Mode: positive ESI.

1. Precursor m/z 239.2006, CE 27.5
67.0550  37 <C5H7+ (C10H20O2 lost)>; 69.0707  48 <C5H9+ (C10H18O2 lost)>; 81.0706  100 <C6H9+ (C9H18O2 lost)>; 83.0498  46 <C5H7O+ (C10H20O lost)>; 85.0654  55 <C5H9O+ (C10H18O lost)>; 93.0705  47 <C7H9+ (C8H18O2 lost)>; 95.0861  84 <C7H11+ (C8H16O2 lost)>; 107.0860  55 <C8H11+ (C7H16O2 lost)>; 109.1016  48 <C8H13+ (C7H14O2 lost)>; 119.0858  38 <C9H11+ (C6H16O2 lost)>; 135.1169  62 <C10H15+ (C5H12O2 lost)>; 203.1797  56 <C15H23+ (2 H2O lost)>; 221.1903  61 <C15H25O+ (H2O lost)>; 239.2005  44 <precursor>
Identity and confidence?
Composition C15H27O2+; not identified further.

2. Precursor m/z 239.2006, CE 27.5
81.0705  83 <C6H9+ (C9H18O2 lost)>; 91.0548  39 <C7H7+ (C8H20O2 lost)>; 93.0705  40 <C7H9+ (C8H18O2 lost)>; 95.0861  89 <C7H11+ (C8H16O2 lost)>; 105.0704  65 <C8H9+ (C7H18O2 lost)>; 107.0859  43 <C8H11+ (C7H16O2 lost)>; 109.1015  47 <C8H13+ (C7H14O2 lost)>; 119.0858  65 <C9H11+ (C6H16O2 lost)>; 133.1012  56; 147.1168  86; 165.1275  36 <C11H17O+ (C4H10O lost)>; 203.1796  86 <C15H23+ (2 H2O lost)>; 221.1901  100 <C15H25O+ (H2O lost)>; 239.2010  37 <precursor>
Best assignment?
C15H27O2+; most likely C15H26O2 as [M+H]+. No structure assigned. Class: Prenol lipids.

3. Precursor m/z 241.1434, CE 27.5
67.0551  19; 79.0549  30 <C6H7+ (C7H14O4 lost)>; 85.0654  100 <C5H9O+ (C8H12O3 lost)>; 93.0704  26 <C7H9+ (C6H12O4 lost)>; 107.0859  26 <C8H11+ (C5H10O4 lost)>; 121.1015  19 <C9H13+ (C4H8O4 lost)>; 131.0857  47 <C10H11+ (C3H10O4 lost)>; 145.1012  46 <C11H13+ (C2H8O4 lost)>; 149.0962  54 <C10H13O+ (C3H8O3 lost)>; 163.1119  25 <C11H15O+ (C2H6O3 lost)>; 167.1067  17 <C10H15O2+ (C3H6O2 lost)>; 191.1067  32 <C12H15O2+ (CH6O2 lost)>; 223.1329  41 <C13H19O3+ (H2O lost)>; 241.1426  28 <precursor>
Identity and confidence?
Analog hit: 12-hydroxyjasmonic acid | O=C(O)CC1CCC(=O)C1CC=CCCO | [M+H]+ | delta +14.0157 | +CH2. So [M+H]+ of C13H20O4. The formula is firmer than the structure.

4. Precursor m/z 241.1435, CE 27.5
55.0551  9 <C4H7+ (C9H14O4 lost)>; 67.0551  12 <C5H7+ (C8H14O4 lost)>; 79.0549  16 <C6H7+ (C7H14O4 lost)>; 81.0705  17 <C6H9+ (C7H12O4 lost)>; 93.0705  27 <C7H9+ (C6H12O4 lost)>; 95.0861  27 <C7H11+ (C6H10O4 lost)>; 107.0860  18 <C8H11+ (C5H10O4 lost)>; 121.1015  12 <C9H13+ (C4H8O4 lost)>; 135.1170  31 <C10H15+ (C3H6O4 lost)>; 145.1012  18 <C11H13+ (C2H8O4 lost)>; 163.1119  44 <C11H15O+ (C2H6O3 lost)>; 181.1224  10 <C11H17O2+ (C2H4O2 lost)>; 185.1326  10; 227.1279  100 <C12H19O4+ (CH2 lost)>
What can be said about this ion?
C13H21O4+; most likely C13H20O4 as [M+H]+. No structure assigned.

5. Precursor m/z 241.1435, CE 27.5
67.0551  21; 79.0550  29 <C6H7+ (C7H14O4 lost)>; 85.0655  100 <C5H9O+ (C8H12O3 lost)>; 93.0705  24 <C7H9+ (C6H12O4 lost)>; 107.0860  21 <C8H11+ (C5H10O4 lost)>; 121.1015  20 <C9H13+ (C4H8O4 lost)>; 131.0857  50 <C10H11+ (C3H10O4 lost)>; 145.1013  44 <C11H13+ (C2H8O4 lost)>; 149.0962  54 <C10H13O+ (C3H8O3 lost)>; 163.1118  22 <C11H15O+ (C2H6O3 lost)>; 167.1070  15 <C10H15O2+ (C3H6O2 lost)>; 191.1067  35 <C12H15O2+ (CH6O2 lost)>; 223.1330  41 <C13H19O3+ (H2O lost)>; 241.1430  24 <precursor>
Which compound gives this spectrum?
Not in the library, but it fragments like 12-hydroxyjasmonic acid (O=C(O)CC1CCC(=O)C1CC=CCCO) offset by +14.0157 = +CH2. Likely C13H20O4, observed as [M+H]+. The link is tentative.

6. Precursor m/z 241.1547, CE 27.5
58.0660  16 <C3H8N+ (C9H13NO3 lost)>; 61.0292  1 <C2H5O2+ (C10H16N2O lost)>; 70.0660  4 <C4H8N+ (C8H13NO3 lost)>; 84.0815  9 <C5H10N+ (C7H11NO3 lost)>; 85.0291  1 <C4H5O2+ (C8H16N2O lost)>; 93.0375  1; 98.0970  1 <C6H12N+ (C6H9NO3 lost)>; 116.0709  2 <C5H10NO2+ (C7H11NO lost)>; 119.0194  1; 128.1074  3 <C7H14NO+ (C5H7NO2 lost)>; 144.1022  1 <C7H14NO2+ (C5H7NO lost)>; 189.0396  2; 196.0971  5 <C10H14NO3+ (C2H7N lost)>; 241.1548  100 <precursor>
Best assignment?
Composition C12H21N2O3+; not identified further. Class: Carboxylic acids and derivatives.
Chance of each structure: N,N-dimethyl-prolyl-proline, C[N+]1(C)CCCC1C(=O)N1CCCC1C(=O)O as [M]+: 30% | CN(C)CCC=CC(=O)N1CCCC1C(=O)O as [M+H]+ (in silico): 3% | not listed: 67%

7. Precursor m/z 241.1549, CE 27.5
56.9657  1; 58.0660  14 <C3H8N+ (C9H13NO3 lost)>; 69.0343  1 <C4H5O+ (C8H16N2O2 lost)>; 70.0659  2 <C4H8N+ (C8H13NO3 lost)>; 84.0814  7 <C5H10N+ (C7H11NO3 lost)>; 97.0289  1 <C5H5O2+ (C7H16N2O lost)>; 98.0969  1 <C6H12N+ (C6H9NO3 lost)>; 98.9759  3; 116.9862  2; 128.1071  4 <C7H14NO+ (C5H7NO2 lost)>; 144.1019  1 <C7H14NO2+ (C5H7NO lost)>; 168.1020  1 <C9H14NO2+ (C3H7NO lost)>; 196.0969  5 <C10H14NO3+ (C2H7N lost)>; 241.1547  100 <precursor>
What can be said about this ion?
Composition C12H21N2O3+; not identified further. Class: Carboxylic acids and derivatives.
Chance of each structure: N,N-dimethyl-prolyl-proline, C[N+]1(C)CCCC1C(=O)N1CCCC1C(=O)O as [M]+: 30% | CN(C)CCC=CC(=O)N1CCCC1C(=O)O as [M+H]+ (in silico): 3% | not listed: 67%

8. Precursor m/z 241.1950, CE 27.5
69.0693  3 <C5H9+ (C13H16 lost)>; 119.0857  3 <C9H11+ (C9H14 lost)>; 142.0777  3; 143.0856  10 <C11H11+ (C7H14 lost)>; 145.1013  3 <C11H13+ (C7H12 lost)>; 156.0934  7 <C12H12+•>; 157.1012  20 <C12H13+ (C6H12 lost)>; 159.1167  3 <C12H15+ (C6H10 lost)>; 170.1090  7 <C13H14+•>; 171.1168  23 <C13H15+ (C5H10 lost)>; 185.1324  35 <C14H17+ (C4H8 lost)>; 197.1324  5 <C15H17+ (C3H8 lost)>; 199.1481  22 <C15H19+ (C3H6 lost)>; 241.1949  100 <precursor>
Which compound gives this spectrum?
Composition C18H25+; not identified further.

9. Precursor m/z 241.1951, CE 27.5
55.0551  3 <C4H7+ (C14H18 lost)>; 69.0708  4 <C5H9+ (C13H16 lost)>; 119.0860  4 <C9H11+ (C9H14 lost)>; 142.0776  5 <C11H10+•>; 143.0856  12 <C11H11+ (C7H14 lost)>; 156.0934  7 <C12H12+•>; 157.1013  22 <C12H13+ (C6H12 lost)>; 159.1169  3 <C12H15+ (C6H10 lost)>; 170.1093  5 <C13H14+•>; 171.1169  27 <C13H15+ (C5H10 lost)>; 185.1326  30 <C14H17+ (C4H8 lost)>; 197.1327  4 <C15H17+ (C3H8 lost)>; 199.1483  18 <C15H19+ (C3H6 lost)>; 241.1952  100 <precursor>
Which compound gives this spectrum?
Composition C18H25+; not identified further.

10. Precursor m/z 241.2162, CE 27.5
67.0550  20 <C5H7+ (C10H22O2 lost)>; 69.0707  23 <C5H9+ (C10H20O2 lost)>; 81.0706  34 <C6H9+ (C9H20O2 lost)>; 85.0654  100 <C5H9O+ (C10H20O lost)>; 95.0861  46 <C7H11+ (C8H18O2 lost)>; 99.0810  18 <C6H11O+ (C9H18O lost)>; 107.0859  13 <C8H11+ (C7H18O2 lost)>; 109.1016  34 <C8H13+ (C7H16O2 lost)>; 121.1015  14 <C9H13+ (C6H16O2 lost)>; 123.1171  35 <C9H15+ (C6H14O2 lost)>; 157.1014  16; 171.1170  18; 185.1324  17; 241.2169  20 <precursor>
Identity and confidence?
Composition C15H29O2+; not identified further.

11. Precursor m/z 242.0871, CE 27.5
57.0344  12 <C3H5O+ (C4H11NO7 lost)>; 71.0136  5 <C3H3O2+ (C4H13NO6 lost)>; 73.0292  5 <C3H5O2+ (C4H11NO6 lost)>; 80.0502  10; 87.0448  7 <C4H7O2+ (C3H9NO6 lost)>; 89.0239  5 <C3H5O3+ (C4H11NO5 lost)>; 101.0238  15 <C4H5O3+ (C3H11NO5 lost)>; 115.0394  27 <C5H7O3+ (C2H9NO5 lost)>; 129.0185  21 <C5H5O4+ (C2H11NO4 lost)>; 143.0341  13 <C6H7O4+ (CH9NO4 lost)>; 157.0134  28 <C6H5O5+ (CH11NO3 lost)>; 161.0447  17 <C6H9O5+ (CH7NO3 lost)>; 189.0396  100 <C7H9O6+ (2 H2O + NH3 lost)>; 207.0500  8 <C7H11O7+ (H2O + NH3 lost)>
What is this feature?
C7H16NO8+; most likely C7H12O8 as [M+NH4]+. No structure assigned.
Chance of each structure for C7H12O8 [M+NH4]+: 2,3,5-trihydroxy-4-methoxyhexanedioic acid, COC(C(O)C(=O)O)C(O)C(O)C(=O)O: 7% | 3,4,5,6-tetrahydroxy-4-methoxyoxane-2-carboxylic acid, COC1(O)C(O)C(O)OC(C(=O)O)C1O: 4% | 3,4,5,6-tetrahydroxy-3-methoxyoxane-2-carboxylic acid, COC1(O)C(C(=O)O)OC(O)C(O)C1O: 4% | 2,3,4-trihydroxy-5-methoxyhexanedioic acid, COC(C(=O)O)C(O)C(O)C(O)C(=O)O (in silico): 3% | not listed: 82%

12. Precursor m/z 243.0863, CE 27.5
91.0548  23 <C7H7+ (C4H8O6 lost)>; 95.0497  19 <C6H7O+ (C5H8O5 lost)>; 109.0651  16 <C7H9O+ (C4H6O5 lost)>; 123.0443  18 <C7H7O2+ (C4H8O4 lost)>; 137.0598  24 <C8H9O2+ (C3H6O4 lost)>; 140.0469  100 <C7H8O3+•>; 155.0704  92 <C8H11O3+ (C3H4O3 lost)>; 165.0550  20 <C9H9O3+ (C2H6O3 lost)>; 180.0419  19 <C9H8O4+•>; 181.0497  82 <C9H9O4+ (C2H6O2 lost)>; 193.0497  26 <C10H9O4+ (CH6O2 lost)>; 207.0655  29 <C11H11O4+ (2 H2O lost)>; 225.0757  25 <C11H13O5+ (H2O lost)>; 243.0869  21 <precursor>
Best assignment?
C11H15O6+; most likely C11H14O6 as [M+H]+. No structure assigned. Class: Organooxygen compounds.
Chance of each structure for C11H14O6 [M+H]+: 2,3-dihydroxy-1-(4-hydroxy-3,5-dimethoxyphenyl)propan-1-one, COc1cc(C(=O)C(O)CO)cc(OC)c1O: 48% | methyl 2-hydroxy-2-(4-hydroxy-3,5-dimethoxyphenyl)acetate, COC(=O)C(O)c1cc(OC)c(O)c(OC)c1: 4% | not listed: 48%

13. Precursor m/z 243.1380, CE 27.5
105.0703  10 <C8H9+ (C8H10O2 lost)>; 119.0858  13 <C9H11+ (C7H8O2 lost)>; 131.0857  18 <C10H11+ (C6H8O2 lost)>; 143.0856  12 <C11H11+ (C5H8O2 lost)>; 145.1012  19 <C11H13+ (C5H6O2 lost)>; 146.1091  12 <C11H14+•>; 155.0855  17 <C12H11+ (C4H8O2 lost)>; 157.1012  13 <C12H13+ (C4H6O2 lost)>; 169.1014  16 <C13H13+ (C3H6O2 lost)>; 182.1091  18 <C14H14+•>; 183.1169  31 <C14H15+ (C2H4O2 lost)>; 197.1326  41 <C15H17+ (CH2O2 lost)>; 225.1274  55 <C16H17O+ (H2O lost)>; 243.1381  100 <precursor>
Best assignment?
Composition C16H19O2+; not identified further.

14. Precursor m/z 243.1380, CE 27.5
105.0703  14 <C8H9+ (C8H10O2 lost)>; 119.0859  18 <C9H11+ (C7H8O2 lost)>; 131.0857  24 <C10H11+ (C6H8O2 lost)>; 143.0857  14 <C11H11+ (C5H8O2 lost)>; 145.1012  23 <C11H13+ (C5H6O2 lost)>; 146.1091  15 <C11H14+•>; 155.0856  20 <C12H11+ (C4H8O2 lost)>; 157.1014  15 <C12H13+ (C4H6O2 lost)>; 169.1013  16 <C13H13+ (C3H6O2 lost)>; 182.1092  20 <C14H14+•>; 183.1170  33 <C14H15+ (C2H4O2 lost)>; 197.1327  42 <C15H17+ (CH2O2 lost)>; 225.1275  53 <C16H17O+ (H2O lost)>; 243.1382  100 <precursor>
Identity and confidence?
Composition C16H19O2+; not identified further.

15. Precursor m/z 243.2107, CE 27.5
95.0861  10 <C7H11+ (C11H16 lost)>; 105.0703  11 <C8H9+ (C10H18 lost)>; 107.0860  12 <C8H11+ (C10H16 lost)>; 119.0858  18 <C9H11+ (C9H16 lost)>; 121.1014  11 <C9H13+ (C9H14 lost)>; 131.0858  13 <C10H11+ (C8H16 lost)>; 133.1013  14 <C10H13+ (C8H14 lost)>; 135.1169  10 <C10H15+ (C8H12 lost)>; 145.1012  20 <C11H13+ (C7H14 lost)>; 159.1171  25 <C12H15+ (C6H12 lost)>; 173.1329  29 <C13H17+ (C5H10 lost)>; 187.1484  24 <C14H19+ (C4H8 lost)>; 201.1637  10 <C15H21+ (C3H6 lost)>; 243.2110  100 <precursor>
Annotation?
Composition C18H27+; not identified further.
Chance of each structure for C18H28O [M+H-H2O]+: CCC=CCC=CCC=CC=CC(O)CC=CCC (in silico): 4% | CCC=CCC=CC=CC(O)CC=CCC=CCC (in silico): 3% | CCC=CCC=CCC=CCC=CC=CC(O)CC (in silico): 3% | not listed: 90%

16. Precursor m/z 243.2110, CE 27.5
81.0705  8 <C6H9+ (C12H18 lost)>; 95.0860  8 <C7H11+ (C11H16 lost)>; 105.0702  7 <C8H9+ (C10H18 lost)>; 107.0858  7 <C8H11+ (C10H16 lost)>; 119.0858  11 <C9H11+ (C9H16 lost)>; 131.0856  10 <C10H11+ (C8H16 lost)>; 133.1012  9 <C10H13+ (C8H14 lost)>; 145.1012  16 <C11H13+ (C7H14 lost)>; 147.1169  7 <C11H15+ (C7H12 lost)>; 159.1169  19 <C12H15+ (C6H12 lost)>; 173.1326  27 <C13H17+ (C5H10 lost)>; 187.1482  16 <C14H19+ (C4H8 lost)>; 201.1642  9 <C15H21+ (C3H6 lost)>; 243.2107  100 <precursor>
What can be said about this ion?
Composition C18H27+; not identified further.
Chance of each structure for C18H28O [M+H-H2O]+: CCC=CCC=CCC=CC=CC(O)CC=CCC (in silico): 4% | CCC=CCC=CC=CC(O)CC=CCC=CCC (in silico): 3% | CCC=CCC=CCC=CCC=CC=CC(O)CC (in silico): 3% | not listed: 90%

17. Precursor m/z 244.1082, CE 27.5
117.0576  13 <C8H7N+•>; 130.0654  37 <C9H8N+ (C4H6N2O2 lost)>; 143.0733  9; 144.0809  12 <C10H10N+ (C3H4N2O2 lost)>; 154.0654  11 <C11H8N+ (C2H6N2O2 lost)>; 156.0806  13 <C11H10N+ (C2H4N2O2 lost)>; 157.0763  17 <C10H9N2+ (C3H5NO2 lost)>; 171.0915  24 <C11H11N2+ (C2H3NO2 lost)>; 181.0756  19 <C12H9N2+ (CH5NO2 lost)>; 183.0919  9 <C12H11N2+ (CH3NO2 lost)>; 185.0711  52 <C11H9N2O+ (C2H5NO lost)>; 198.1024  21 <C12H12N3+ (CH2O2 lost)>; 227.0817  100 <C13H11N2O2+ (NH3 lost)>; 244.1077  18 <precursor>
Which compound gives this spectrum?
C13H14N3O2+; most likely C13H13N3O2 as [M+H]+. No structure assigned. Class: Indoles and derivatives.
Chance of each structure for C13H13N3O2 [M+H]+: N#CCn1cc(CC(N)C(=O)O)c2ccccc21 (in silico): 13% | not listed: 87%

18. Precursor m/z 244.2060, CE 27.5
81.0706  9 <C6H9+ (C11H17N lost)>; 93.0705  7 <C7H9+ (C10H17N lost)>; 95.0861  11 <C7H11+ (C10H15N lost)>; 105.0703  10 <C8H9+ (C9H17N lost)>; 107.0860  8 <C8H11+ (C9H15N lost)>; 119.0858  10 <C9H11+ (C8H15N lost)>; 131.0858  9 <C10H11+ (C7H15N lost)>; 145.1013  10 <C11H13+ (C6H13N lost)>; 147.1170  10 <C11H15+ (C6H11N lost)>; 171.1169  12 <C13H15+ (C4H11N lost)>; 187.1486  11 <C14H19+ (C3H7N lost)>; 203.1797  13 <C15H23+ (C2H3N lost)>; 227.1794  8 <C17H23+ (NH3 lost)>; 244.2061  100 <precursor>
Best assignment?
Composition C17H26N+; not identified further.

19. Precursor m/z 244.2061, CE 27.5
81.0706  8 <C6H9+ (C11H17N lost)>; 91.0548  8 <C7H7+ (C10H19N lost)>; 94.0658  5 <C6H8N+ (C11H18 lost)>; 105.0704  11 <C8H9+ (C9H17N lost)>; 108.0813  8 <C7H10N+ (C10H16 lost)>; 119.0858  8 <C9H11+ (C8H15N lost)>; 131.0857  23 <C10H11+ (C7H15N lost)>; 143.0856  8 <C11H11+ (C6H15N lost)>; 145.1012  11 <C11H13+ (C6H13N lost)>; 147.1168  7 <C11H15+ (C6H11N lost)>; 171.1166  5 <C13H15+ (C4H11N lost)>; 187.1482  5 <C14H19+ (C3H7N lost)>; 227.1794  7 <C17H23+ (NH3 lost)>; 244.2061  100 <precursor>
Identity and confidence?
Composition C17H26N+; not identified further.

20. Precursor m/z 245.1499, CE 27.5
56.9656  28; 57.0707  28 <C4H9+ (C7H12N2O4 lost)>; 81.0705  29 <C6H9+ (C5H12N2O4 lost)>; 84.0451  82 <C4H6NO+ (C7H15NO3 lost)>; 95.0862  25 <C7H11+ (C4H10N2O4 lost)>; 102.0555  26 <C4H8NO2+ (C7H13NO2 lost)>; 111.0557  91 <C5H7N2O+ (C6H14O3 lost)>; 133.0609  38 <C4H9N2O3+ (C7H12O lost)>; 140.1071  67 <C8H14NO+ (C3H7NO3 lost)>; 177.0547  47; 186.1125  100 <C9H16NO3+ (C2H5NO lost)>; 199.1443  30 <C10H19N2O2+ (CH2O2 lost)>; 227.1393  75 <C11H19N2O3+ (H2O lost)>; 245.1501  96 <precursor>
Identity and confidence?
C11H21N2O4+; most likely C11H20N2O4 as [M+H]+. No structure assigned. Class: Carboxylic acids and derivatives.

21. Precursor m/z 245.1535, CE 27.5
91.0548  18 <C7H7+ (C9H14O2 lost)>; 93.0704  19 <C7H9+ (C9H12O2 lost)>; 105.0703  27 <C8H9+ (C8H12O2 lost)>; 107.0859  24 <C8H11+ (C8H10O2 lost)>; 119.0858  20 <C9H11+ (C7H10O2 lost)>; 131.0857  16 <C10H11+ (C6H10O2 lost)>; 143.0856  26 <C11H11+ (C5H10O2 lost)>; 145.1012  30 <C11H13+ (C5H8O2 lost)>; 147.1168  19 <C11H15+ (C5H6O2 lost)>; 157.1013  30 <C12H13+ (C4H8O2 lost)>; 185.1325  32 <C14H17+ (C2H4O2 lost)>; 199.1482  33 <C15H19+ (CH2O2 lost)>; 227.1430  40 <C16H19O+ (H2O lost)>; 245.1537  100 <precursor>
What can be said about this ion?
Composition C16H21O2+; not identified further.

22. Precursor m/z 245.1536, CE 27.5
91.0548  19 <C7H7+ (C9H14O2 lost)>; 93.0704  19 <C7H9+ (C9H12O2 lost)>; 105.0703  27 <C8H9+ (C8H12O2 lost)>; 107.0859  21 <C8H11+ (C8H10O2 lost)>; 119.0857  23 <C9H11+ (C7H10O2 lost)>; 131.0857  16 <C10H11+ (C6H10O2 lost)>; 143.0856  24 <C11H11+ (C5H10O2 lost)>; 145.1012  26 <C11H13+ (C5H8O2 lost)>; 147.1169  21 <C11H15+ (C5H6O2 lost)>; 157.1012  25 <C12H13+ (C4H8O2 lost)>; 185.1324  21 <C14H17+ (C2H4O2 lost)>; 199.1481  28 <C15H19+ (CH2O2 lost)>; 227.1430  34 <C16H19O+ (H2O lost)>; 245.1537  100 <precursor>
Identity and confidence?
Composition C16H21O2+; not identified further.

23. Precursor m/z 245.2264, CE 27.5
69.0706  9 <C5H9+ (C13H20 lost)>; 81.0706  12 <C6H9+ (C12H20 lost)>; 95.0861  15 <C7H11+ (C11H18 lost)>; 105.0702  8 <C8H9+ (C10H20 lost)>; 107.0859  11 <C8H11+ (C10H18 lost)>; 109.1015  13 <C8H13+ (C10H16 lost)>; 119.0857  12 <C9H11+ (C9H18 lost)>; 121.1014  11 <C9H13+ (C9H16 lost)>; 123.1170  9 <C9H15+ (C9H14 lost)>; 133.1013  10 <C10H13+ (C8H16 lost)>; 149.1324  8 <C11H17+ (C7H12 lost)>; 175.1482  20 <C13H19+ (C5H10 lost)>; 189.1639  17 <C14H21+ (C4H8 lost)>; 245.2265  100 <precursor>
Identity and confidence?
Composition C18H29+; not identified further.

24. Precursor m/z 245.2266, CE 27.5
81.0707  13 <C6H9+ (C12H20 lost)>; 93.0704  8 <C7H9+ (C11H20 lost)>; 95.0861  21 <C7H11+ (C11H18 lost)>; 105.0702  13 <C8H9+ (C10H20 lost)>; 107.0859  16 <C8H11+ (C10H18 lost)>; 109.1014  11 <C8H13+ (C10H16 lost)>; 119.0859  11 <C9H11+ (C9H18 lost)>; 121.1018  10 <C9H13+ (C9H16 lost)>; 123.1171  10 <C9H15+ (C9H14 lost)>; 133.1011  14 <C10H13+ (C8H16 lost)>; 149.1327  8 <C11H17+ (C7H12 lost)>; 175.1484  31 <C13H19+ (C5H10 lost)>; 189.1637  17 <C14H21+ (C4H8 lost)>; 245.2267  100 <precursor>
What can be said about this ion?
Composition C18H29+; not identified further.

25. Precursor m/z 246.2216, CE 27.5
81.0706  2 <C6H9+ (C11H19N lost)>; 82.0658  2 <C5H8N+ (C12H20 lost)>; 93.0705  3 <C7H9+ (C10H19N lost)>; 95.0860  3 <C7H11+ (C10H17N lost)>; 105.0702  3 <C8H9+ (C9H19N lost)>; 107.0859  3 <C8H11+ (C9H17N lost)>; 109.1015  4 <C8H13+ (C9H15N lost)>; 119.0858  2 <C9H11+ (C8H17N lost)>; 133.1014  2 <C10H13+ (C7H15N lost)>; 147.1168  3 <C11H15+ (C6H13N lost)>; 149.1325  2 <C11H17+ (C6H11N lost)>; 189.1634  2 <C14H21+ (C3H7N lost)>; 204.1748  4 <C14H22N+ (C3H6 lost)>; 246.2217  100 <precursor>
Which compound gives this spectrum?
Composition C17H28N+; not identified further.

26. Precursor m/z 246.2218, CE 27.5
67.0551  23 <C5H7+ (C12H21N lost)>; 79.0549  11 <C6H7+ (C11H21N lost)>; 81.0706  26 <C6H9+ (C11H19N lost)>; 93.0705  23 <C7H9+ (C10H19N lost)>; 95.0861  47 <C7H11+ (C10H17N lost)>; 107.0860  14 <C8H11+ (C9H17N lost)>; 108.0812  22 <C7H10N+ (C10H18 lost)>; 109.1016  82 <C8H13+ (C9H15N lost)>; 121.1016  11 <C9H13+ (C8H15N lost)>; 135.1172  14 <C10H15+ (C7H13N lost)>; 149.1327  27 <C11H17+ (C6H11N lost)>; 189.1640  16 <C14H21+ (C3H7N lost)>; 205.1953  28 <C15H25+ (C2H3N lost)>; 246.2219  100 <precursor>
Annotation?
Composition C17H28N+; not identified further.

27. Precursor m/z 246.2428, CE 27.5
57.0708  6 <C4H9+ (C10H23NO2 lost)>; 58.0659  1; 70.0132  2; 70.0660  10; 71.0862  2 <C5H11+ (C9H21NO2 lost)>; 85.1019  1 <C6H13+ (C8H19NO2 lost)>; 88.0763  14; 102.0919  4; 106.0868  8; 202.2166  1 <C12H28NO+ (C2H4O lost)>; 228.2327  7 <C14H30NO+ (H2O lost)>; 246.2430  100 <precursor>
What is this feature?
Composition C14H32NO2+; not identified further.

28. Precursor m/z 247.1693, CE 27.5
81.0706  22 <C6H9+ (C10H14O2 lost)>; 95.0861  24 <C7H11+ (C9H12O2 lost)>; 105.0703  37 <C8H9+ (C8H14O2 lost)>; 107.0860  24 <C8H11+ (C8H12O2 lost)>; 119.0860  30 <C9H11+ (C7H12O2 lost)>; 131.0857  21 <C10H11+ (C6H12O2 lost)>; 133.1014  24 <C10H13+ (C6H10O2 lost)>; 145.1014  56 <C11H13+ (C5H10O2 lost)>; 147.1169  46 <C11H15+ (C5H8O2 lost)>; 159.1169  38 <C12H15+ (C4H8O2 lost)>; 187.1482  25 <C14H19+ (C2H4O2 lost)>; 201.1639  100 <C15H21+ (CH2O2 lost)>; 229.1589  28 <C16H21O+ (H2O lost)>; 247.1695  89 <precursor>
Best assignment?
C16H23O2+; most likely C16H22O2 as [M+H]+. No structure assigned.

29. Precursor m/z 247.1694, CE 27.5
67.0551  50 <C5H7+ (C11H16O2 lost)>; 79.0549  34 <C6H7+ (C10H16O2 lost)>; 81.0706  66 <C6H9+ (C10H14O2 lost)>; 93.0704  46 <C7H9+ (C9H14O2 lost)>; 95.0861  69 <C7H11+ (C9H12O2 lost)>; 105.0704  46 <C8H9+ (C8H14O2 lost)>; 107.0860  41 <C8H11+ (C8H12O2 lost)>; 119.0859  37 <C9H11+ (C7H12O2 lost)>; 145.1014  40 <C11H13+ (C5H10O2 lost)>; 147.1171  33 <C11H15+ (C5H8O2 lost)>; 187.1483  54 <C14H19+ (C2H4O2 lost)>; 201.1639  51 <C15H21+ (CH2O2 lost)>; 229.1589  35 <C16H21O+ (H2O lost)>; 247.1696  100 <precursor>
What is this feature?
Composition C16H23O2+; not identified further.
Chance of each structure for C16H22O2 [M+H]+: C=C1CCCC2(C)CC3OC(=O)C4(CC4)C3CC12: 12% | not listed: 88%

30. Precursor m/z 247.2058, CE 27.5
56.9657  18; 81.0706  13 <C6H9+ (C11H18O lost)>; 95.0860  14 <C7H11+ (C10H16O lost)>; 107.0862  13 <C8H11+ (C9H16O lost)>; 119.0860  15 <C9H11+ (C8H16O lost)>; 121.1013  14 <C9H13+ (C8H14O lost)>; 131.0855  14 <C10H11+ (C7H16O lost)>; 145.1009  14 <C11H13+ (C6H14O lost)>; 149.0123  17; 159.1169  34 <C12H15+ (C5H12O lost)>; 173.1331  18 <C13H17+ (C4H10O lost)>; 175.1478  13 <C13H19+ (C4H8O lost)>; 229.1951  100 <C17H25+ (H2O lost)>; 247.2062  25 <precursor>
What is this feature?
Composition C17H27O+; not identified further.
Chance of each structure for C17H26O [M+H]+: CC(=O)CC1(C)C2CC3(CC=C2C)C(C)CCC13: 13% | CCC=CCC=CCC=CCC=CCCC(C)=O (in silico): 3% | not listed: 84%

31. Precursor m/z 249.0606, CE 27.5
55.0187  12 <C3H3O+ (C6H10O7 lost)>; 57.0343  14 <C3H5O+ (C6H8O7 lost)>; 69.0343  96 <C4H5O+ (C5H8O7 lost)>; 71.0500  15 <C4H7O+ (C5H6O7 lost)>; 81.0342  51 <C5H5O+ (C4H8O7 lost)>; 85.0291  100 <C4H5O2+ (C5H8O6 lost)>; 87.0083  41 <C3H3O3+ (C6H10O5 lost)>; 97.0289  56 <C5H5O2+ (C4H8O6 lost)>; 99.0445  37 <C5H7O2+ (C4H6O6 lost)>; 105.0187  19 <C3H5O4+ (C6H8O4 lost)>; 109.0288  34 <C6H5O2+ (C3H8O6 lost)>; 127.0392  78 <C6H7O3+ (C3H6O5 lost)>; 145.0498  13 <C6H9O4+ (C3H4O4 lost)>; 231.1380  20
Best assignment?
Composition C9H13O8+; not identified further.
Chance of each structure for C9H14O9 [M+H-H2O]+: O=C(O)CC(=O)OCC1OC(O)C(O)C(O)C1O: 27% | not listed: 73%

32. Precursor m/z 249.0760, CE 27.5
81.0706  6 <C6H9+ (C7H4O5 lost)>; 91.0547  5 <C7H7+ (C6H6O5 lost)>; 95.0861  6; 105.0703  8 <C8H9+ (C5H4O5 lost)>; 131.0492  5 <C9H7O+ (C4H6O4 lost)>; 133.0651  6 <C9H9O+ (C4H4O4 lost)>; 161.0598  8 <C10H9O2+ (C3H4O3 lost)>; 177.0549  17 <C10H9O3+ (C3H4O2 lost)>; 189.0548  6 <C11H9O3+ (C2H4O2 lost)>; 201.0550  9 <C12H9O3+ (CH4O2 lost)>; 219.0653  92 <C12H11O4+ (CH2O lost)>; 231.0661  7 <C13H11O4+ (H2O lost)>; 231.1378  6; 249.0758  100 <precursor>
Which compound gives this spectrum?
Composition C13H13O5+; not identified further.

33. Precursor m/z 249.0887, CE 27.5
67.0551  12 <C5H7+ (C5H11O5P lost)>; 71.0500  17 <C4H7O+ (C6H11O4P lost)>; 79.0549  13 <C6H7+ (C4H11O5P lost)>; 81.0706  64 <C6H9+ (C4H9O5P lost)>; 91.0548  26 <C7H7+ (C3H11O5P lost)>; 93.0704  40 <C7H9+ (C3H9O5P lost)>; 95.0498  12 <C6H7O+ (C4H11O4P lost)>; 98.9847  18 <H4O4P+ (C10H14O lost)>; 105.0703  47 <C8H9+ (C2H9O5P lost)>; 107.0859  23 <C8H11+ (C2H7O5P lost)>; 123.1171  28 <C9H15+ (CH3O5P lost)>; 133.1013  100 <C10H13+ (H5O5P lost)>; 151.1118  37 <C10H15O+ (H3PO4 lost)>; 231.1381  16
Which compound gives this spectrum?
Composition C10H18O5P+; not identified further.

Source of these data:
Source given for the study: Solidago canadensis
Acquired on: Q Exactive
Project: Reference metabolome of Solidago canadensis, several tissues, redundant spectra removed
